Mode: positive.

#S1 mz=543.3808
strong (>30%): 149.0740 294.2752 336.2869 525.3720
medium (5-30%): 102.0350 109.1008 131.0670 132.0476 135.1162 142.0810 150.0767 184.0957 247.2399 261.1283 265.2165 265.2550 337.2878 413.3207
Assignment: Likely formula C29H54N2O5S ([M+H]+, ion C29H55N2O5S+). Estimated probability 0.94. Elutes at 508 s.
Candidates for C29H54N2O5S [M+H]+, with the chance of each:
  CCCCCCCCC=CCCCCCCCC(=O)SCCNC(=O)CCNC(=O)C(O)C(C)(C)CO (in silico) (16%)
  CCCCCCCCC=CCCCCCCCC(=O)NCCSC(=O)CCNC(=O)C(O)C(C)(C)CO (5%)
  not listed (79%)
Assigned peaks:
  102.0350: C7H4N+
  109.1008: C8H13+
  132.0476: C5H10NOS+
  135.1162: C10H15+
  149.0740: C5H13N2OS+
  184.0957: C9H14NO3+
  247.2399: C18H31+
  265.2165: C17H29O2+
  336.2869: C21H38NO2+
  525.3720: C29H53N2O4S+ (H2O lost)

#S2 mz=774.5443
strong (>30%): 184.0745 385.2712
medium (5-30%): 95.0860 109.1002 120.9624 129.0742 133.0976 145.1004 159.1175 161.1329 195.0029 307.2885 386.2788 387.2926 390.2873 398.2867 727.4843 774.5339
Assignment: The ion is C45H77NO7P+. Likely class: Glycerophospholipids. Estimated probability 1.00. Elutes at 585 s.
Assigned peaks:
  95.0860: C7H11+
  109.1002: C8H13+
  145.1004: C11H13+
  159.1175: C12H15+
  161.1329: C12H17+
  386.2788: C21H41NO3P+
  774.5339: C45H77NO7P+ (precursor)

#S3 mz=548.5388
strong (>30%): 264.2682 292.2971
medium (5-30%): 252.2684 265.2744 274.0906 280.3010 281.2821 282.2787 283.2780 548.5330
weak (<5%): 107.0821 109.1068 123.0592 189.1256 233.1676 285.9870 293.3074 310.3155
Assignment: Cer 36:1;O2, C36H71NO3, [M+H-H2O]+; ceramide by its class-specific fragments. Elutes at 591 s.
Assigned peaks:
  252.2684: C17H34N+
  264.2682: C18H34N+
  280.3010: C19H38N+
  281.2821: C19H37O+
  282.2787: C18H36NO+

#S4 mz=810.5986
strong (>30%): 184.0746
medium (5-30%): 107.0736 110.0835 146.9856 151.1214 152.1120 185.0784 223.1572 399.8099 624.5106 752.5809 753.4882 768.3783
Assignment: [M+H]+ of PC 38:4, C46H84NO8P. Estimated probability 0.92. Elutes at 708 s.
Assigned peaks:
  624.5106: C37H71NO4P+ (C9H14O4 lost)

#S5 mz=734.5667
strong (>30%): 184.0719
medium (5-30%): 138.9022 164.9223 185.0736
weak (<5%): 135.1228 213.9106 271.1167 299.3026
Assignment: Level 3: PC 32:0 | C40H80NO8P | [M+H]+. Elutes at 788 s.

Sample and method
Species: Mus musculus
Mass spectrometer: maXis
Study design: Antibiotic-treated mice were gavaged with individual bile acids (glycocholic, taurocholic, tyrosocholic, or a phenylalanocholic/leucocholic/tyrosocholic mix) or vehicle. Tissues and blood from many body sites were profiled by LC-MS to map bile acid distribution.
Method: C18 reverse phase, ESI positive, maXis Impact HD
Extract: methanol-water (7:3)
Health: healthy
Background: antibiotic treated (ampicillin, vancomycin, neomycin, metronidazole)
Material: esophagus
Treatment: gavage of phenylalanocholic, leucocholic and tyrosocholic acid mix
Project: Antibiotic Mice All Tissue
